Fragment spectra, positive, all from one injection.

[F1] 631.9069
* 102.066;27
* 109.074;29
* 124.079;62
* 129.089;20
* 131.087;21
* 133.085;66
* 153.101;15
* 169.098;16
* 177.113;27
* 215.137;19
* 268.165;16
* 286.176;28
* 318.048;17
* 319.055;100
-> Not annotated. Retention time: 480 s.

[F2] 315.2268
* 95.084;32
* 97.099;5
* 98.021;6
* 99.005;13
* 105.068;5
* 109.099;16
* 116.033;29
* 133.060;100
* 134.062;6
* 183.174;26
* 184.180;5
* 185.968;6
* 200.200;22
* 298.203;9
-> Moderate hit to Asn-C12:0, CCCCCCCCCCCC(=O)NC(CC(N)=O)C(=O)O; C16H30N2O4 as [M+H]+. The formula is firmer than the structure. The spectrum does not place double bonds or branches. Retention time: 514 s.

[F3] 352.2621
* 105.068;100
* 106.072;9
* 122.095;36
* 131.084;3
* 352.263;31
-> C24H34NO+; most likely C24H33NO as [M+H]+. No structure assigned. Class: Fatty Acyls. Retention time: 684 s.
Ranked candidates for C24H33NO [M+H]+: O=C(CCCCCCCCCc1ccccc1)NCCc1ccccc1 (in silico), p=0.11; none of these, p=0.89

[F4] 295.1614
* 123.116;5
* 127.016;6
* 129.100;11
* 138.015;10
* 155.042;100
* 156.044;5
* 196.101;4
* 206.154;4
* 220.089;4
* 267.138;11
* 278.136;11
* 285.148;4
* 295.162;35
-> C13H24N2NaO4+; most likely C13H24N2O4 as [M+Na]+. No structure assigned. Class: Carboxylic acids and derivatives. Retention time: 389 s.
Ranked candidates for C13H24N2O4 [M+Na]+: CC(C)CCCCCC(=O)NC(CC(N)=O)C(=O)O (in silico), p=0.11; Asn-C9:0, CCCCCCCCC(=O)NC(CC(N)=O)C(=O)O (in silico), p=0.05; none of these, p=0.84

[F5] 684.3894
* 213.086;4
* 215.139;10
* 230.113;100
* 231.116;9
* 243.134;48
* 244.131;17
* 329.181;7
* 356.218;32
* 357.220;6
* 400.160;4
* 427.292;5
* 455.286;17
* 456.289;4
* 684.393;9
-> C31H54N7O10+; most likely C31H53N7O10 as [M+H]+. No structure assigned. Retention time: 283 s.

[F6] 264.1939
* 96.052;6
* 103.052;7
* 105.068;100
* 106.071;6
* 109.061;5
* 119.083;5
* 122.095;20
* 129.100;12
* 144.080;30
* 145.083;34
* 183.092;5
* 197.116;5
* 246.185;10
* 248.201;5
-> C16H26NO2+; most likely C16H25NO2 as [M+H]+. No structure assigned. Retention time: 467 s.
Ranked candidates for C16H25NO2 [M+H]+: CCCCCC(O)CC(=O)NCCc1ccccc1 (in silico), p=0.21; none of these, p=0.79

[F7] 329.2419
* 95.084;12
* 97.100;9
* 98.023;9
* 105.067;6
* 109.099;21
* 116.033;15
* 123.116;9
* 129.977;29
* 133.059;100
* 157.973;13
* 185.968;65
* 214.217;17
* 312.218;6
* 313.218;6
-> C17H33N2O4+; most likely C17H32N2O4 as [M+H]+. No structure assigned. Class: Carboxylic acids and derivatives. Retention time: 545 s.

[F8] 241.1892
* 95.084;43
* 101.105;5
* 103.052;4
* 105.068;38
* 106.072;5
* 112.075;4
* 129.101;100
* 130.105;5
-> Precursor ion composition C13H25N2O2+; no structure assigned. Retention time: 378 s.

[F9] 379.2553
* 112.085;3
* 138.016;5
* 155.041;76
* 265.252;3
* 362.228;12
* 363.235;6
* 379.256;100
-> Ion formula C19H36N2NaO4+; adduct and structure open. Class: Carboxylic acids and derivatives. Retention time: 619 s.

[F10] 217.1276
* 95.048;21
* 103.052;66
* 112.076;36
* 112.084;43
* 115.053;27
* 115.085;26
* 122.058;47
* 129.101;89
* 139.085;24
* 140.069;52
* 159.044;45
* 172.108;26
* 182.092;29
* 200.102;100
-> Ion formula probably C8H17N4O3+. Retention time: 295 s.

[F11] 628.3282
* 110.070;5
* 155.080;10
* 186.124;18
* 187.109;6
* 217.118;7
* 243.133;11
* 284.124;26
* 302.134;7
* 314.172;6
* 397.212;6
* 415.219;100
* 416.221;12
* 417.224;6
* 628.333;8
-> C27H46N7O10+; most likely C27H45N7O10 as [M+H]+. No structure assigned. Retention time: 254 s.
Ranked candidates for C27H45N7O10 [M+H]+: CCC(C)C(NC(=O)C(CCC(=O)O)NC(=O)CNC(=O)C1CCCN1C(=O)C(NC(=O)C(N)CC(N)=O)C(C)C)C(=O)O (in silico), p=0.08; CC(C)CC(NC(=O)C(CCC(=O)O)NC(=O)CNC(=O)C1CCCN1C(=O)C(NC(=O)C(N)CC(N)=O)C(C)C)C(=O)O (in silico), p=0.03; none of these, p=0.89

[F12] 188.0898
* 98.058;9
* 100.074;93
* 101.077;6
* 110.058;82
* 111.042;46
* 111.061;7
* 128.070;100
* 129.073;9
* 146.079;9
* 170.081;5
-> Ion formula C8H14NO4+; adduct and structure open. Retention time: 329 s.

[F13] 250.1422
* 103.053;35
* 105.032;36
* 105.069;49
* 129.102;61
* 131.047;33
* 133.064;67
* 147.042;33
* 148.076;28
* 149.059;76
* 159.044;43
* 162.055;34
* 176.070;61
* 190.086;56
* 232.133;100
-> Ion formula C14H20NO3+; adduct and structure open. Retention time: 296 s.

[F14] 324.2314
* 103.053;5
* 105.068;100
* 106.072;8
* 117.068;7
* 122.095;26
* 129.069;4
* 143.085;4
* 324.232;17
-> Ion formula C22H30NO+; adduct and structure open. Retention time: 624 s.

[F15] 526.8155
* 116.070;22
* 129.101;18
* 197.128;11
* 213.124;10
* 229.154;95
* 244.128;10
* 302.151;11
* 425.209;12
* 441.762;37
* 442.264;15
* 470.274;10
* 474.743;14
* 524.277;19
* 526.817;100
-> No confident match or formula. Retention time: 344 s.

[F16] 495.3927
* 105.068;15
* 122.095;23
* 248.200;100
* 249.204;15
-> Ion formula C32H51N2O2+; adduct and structure open. Retention time: 556 s.

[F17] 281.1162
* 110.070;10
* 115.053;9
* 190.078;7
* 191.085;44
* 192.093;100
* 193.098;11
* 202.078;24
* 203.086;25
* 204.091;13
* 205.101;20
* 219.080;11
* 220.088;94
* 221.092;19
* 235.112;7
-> Putatively xenofuranone (C18H16O3, [M+H]+): COC1=C(c2ccccc2)C(Cc2ccccc2)OC1=O. Retention time: 98 s.

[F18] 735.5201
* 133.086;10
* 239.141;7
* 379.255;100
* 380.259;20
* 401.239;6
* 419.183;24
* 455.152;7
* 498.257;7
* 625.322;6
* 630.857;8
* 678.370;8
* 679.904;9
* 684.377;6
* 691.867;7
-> C38H72N4NaO8+; most likely C19H36N2O4 as [2M+Na]+. No structure assigned. Another ion of the same compound would help confirm this. Retention time: 620 s.

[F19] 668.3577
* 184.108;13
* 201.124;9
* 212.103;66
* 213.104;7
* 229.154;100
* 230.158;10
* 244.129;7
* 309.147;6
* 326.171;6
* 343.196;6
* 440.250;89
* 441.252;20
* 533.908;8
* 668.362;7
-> C30H50N7O10+; most likely C30H49N7O10 as [M+H]+. No structure assigned. Retention time: 290 s.

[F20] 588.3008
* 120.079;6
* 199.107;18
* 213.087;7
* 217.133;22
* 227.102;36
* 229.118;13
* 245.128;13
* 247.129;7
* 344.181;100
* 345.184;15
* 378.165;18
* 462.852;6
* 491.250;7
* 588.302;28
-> C29H42N5O8+; most likely C29H41N5O8 as [M+H]+. No structure assigned. Retention time: 302 s.
Ranked candidates for C29H41N5O8 [M+H]+: CC(C)C(NC(=O)C(CCC(=O)O)NC(=O)C1CCCN1C(=O)C(Cc1ccccc1)NC(=O)C1CCCN1)C(=O)O (in silico), p=0.18; CC(C)C(NC(=O)C(CCC(=O)O)NC(=O)C1CCCN1C(=O)C1CCCN1C(=O)C(N)Cc1ccccc1)C(=O)O (in silico), p=0.03; none of these, p=0.79

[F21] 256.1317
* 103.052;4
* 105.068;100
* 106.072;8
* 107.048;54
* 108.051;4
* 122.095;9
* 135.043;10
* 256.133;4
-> Ion formula C16H18NO2+; adduct and structure open. Retention time: 421 s.

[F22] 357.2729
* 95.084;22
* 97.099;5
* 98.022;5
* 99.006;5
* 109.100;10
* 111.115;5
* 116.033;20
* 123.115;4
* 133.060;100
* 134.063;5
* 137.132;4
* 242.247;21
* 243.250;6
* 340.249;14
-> C19H37N2O4+; most likely C19H36N2O4 as [M+H]+. No structure assigned. Retention time: 613 s.

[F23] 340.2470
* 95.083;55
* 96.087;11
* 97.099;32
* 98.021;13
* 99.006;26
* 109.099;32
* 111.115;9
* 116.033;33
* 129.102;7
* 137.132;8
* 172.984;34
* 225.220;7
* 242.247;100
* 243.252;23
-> Ion formula C19H34NO4+; adduct and structure open. Retention time: 618 s.

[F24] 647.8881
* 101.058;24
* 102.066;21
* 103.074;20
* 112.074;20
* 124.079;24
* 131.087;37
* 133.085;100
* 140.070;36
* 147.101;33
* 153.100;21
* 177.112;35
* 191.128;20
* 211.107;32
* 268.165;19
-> Unknown. Retention time: 548 s.

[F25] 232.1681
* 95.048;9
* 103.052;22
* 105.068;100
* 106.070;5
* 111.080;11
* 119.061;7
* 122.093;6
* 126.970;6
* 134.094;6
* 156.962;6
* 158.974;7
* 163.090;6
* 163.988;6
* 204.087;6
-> Ion formula C15H22NO+; adduct and structure open. Retention time: 499 s.

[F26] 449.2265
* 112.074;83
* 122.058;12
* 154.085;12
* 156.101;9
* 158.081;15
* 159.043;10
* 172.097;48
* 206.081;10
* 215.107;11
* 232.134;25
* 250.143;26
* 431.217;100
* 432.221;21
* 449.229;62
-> C23H33N2O7+; most likely C23H32N2O7 as [M+H]+. No structure assigned. Retention time: 429 s.
Ranked candidates for C23H32N2O7 [M+H]+: CCCNC1CC(=O)OC1C(O)C(=O)NC(CC(C)C)C1Cc2cccc(O)c2C(=O)O1, p=0.13; CC(=O)OC(C1CCCN1)C(O)C(=O)NC(CC(C)C)C1Cc2cccc(O)c2C(=O)O1 (in silico), p=0.04; none of these, p=0.83

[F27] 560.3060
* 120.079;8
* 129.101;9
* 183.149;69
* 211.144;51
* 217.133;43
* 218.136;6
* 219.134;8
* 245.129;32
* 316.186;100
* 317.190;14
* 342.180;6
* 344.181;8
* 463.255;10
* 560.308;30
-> C28H42N5O7+; most likely C28H41N5O7 as [M+H]+. No structure assigned. Retention time: 291 s.
Ranked candidates for C28H41N5O7 [M+H]+: CCC(C)C(NC(=O)C1CCCN1C(=O)C(Cc1ccccc1)NC(=O)C1CCCN1)C(=O)NC(CO)C(=O)O (in silico), p=0.13; none of these, p=0.87

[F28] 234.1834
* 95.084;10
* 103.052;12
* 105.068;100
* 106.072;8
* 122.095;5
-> Ion formula C15H24NO+; adduct and structure open. Retention time: 505 s.

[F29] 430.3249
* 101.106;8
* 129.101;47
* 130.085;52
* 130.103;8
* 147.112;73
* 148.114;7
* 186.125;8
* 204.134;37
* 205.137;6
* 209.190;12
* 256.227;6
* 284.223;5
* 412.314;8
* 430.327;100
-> C22H44N3O5+; most likely C22H43N3O5 as [M+H]+. No structure assigned. Retention time: 485 s.
Ranked candidates for C22H43N3O5 [M+H]+: CCCCCCCCCCCC(O)CC(=O)NCC(=O)NC(CCCCN)C(=O)O (in silico), p=0.22; none of these, p=0.78

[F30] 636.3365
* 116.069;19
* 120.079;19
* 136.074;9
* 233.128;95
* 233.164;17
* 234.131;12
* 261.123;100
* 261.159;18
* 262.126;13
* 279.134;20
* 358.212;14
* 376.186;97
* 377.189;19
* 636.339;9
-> C34H46N5O7+; most likely C34H45N5O7 as [M+H]+. No structure assigned. Retention time: 316 s.
Ranked candidates for C34H45N5O7 [M+H]+: CCC(C)C(NC(=O)C(N)Cc1ccccc1)C(=O)N1CCCC1C(=O)NC(Cc1ccc(O)cc1)C(=O)N1CCCC1C(=O)O (in silico), p=0.07; CC(C)CC(NC(=O)C(N)Cc1ccccc1)C(=O)N1CCCC1C(=O)NC(Cc1ccc(O)cc1)C(=O)N1CCCC1C(=O)O (in silico), p=0.05; none of these, p=0.88

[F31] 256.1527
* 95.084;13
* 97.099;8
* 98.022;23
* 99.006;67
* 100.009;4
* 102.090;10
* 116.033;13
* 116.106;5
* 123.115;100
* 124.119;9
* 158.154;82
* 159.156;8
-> C13H22NO4+; most likely C13H21NO4 as [M+H]+. No structure assigned. Retention time: 388 s.

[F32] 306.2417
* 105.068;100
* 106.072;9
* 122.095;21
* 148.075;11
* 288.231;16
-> Ion formula C19H32NO2+; adduct and structure open. Retention time: 575 s.

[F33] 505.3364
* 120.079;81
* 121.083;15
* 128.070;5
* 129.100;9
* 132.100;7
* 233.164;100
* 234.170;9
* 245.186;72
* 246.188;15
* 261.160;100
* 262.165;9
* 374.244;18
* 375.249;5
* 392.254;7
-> C27H45N4O5+; most likely C27H44N4O5 as [M+H]+. No structure assigned. Retention time: 426 s.

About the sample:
Species: Xenorhabdus
MS platform: impact
Preparation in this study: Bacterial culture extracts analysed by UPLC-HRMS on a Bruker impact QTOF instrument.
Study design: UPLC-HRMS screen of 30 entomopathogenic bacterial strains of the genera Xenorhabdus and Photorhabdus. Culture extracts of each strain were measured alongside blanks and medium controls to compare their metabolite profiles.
Project: Xenorhabdus Photorhabdus GoetheUni
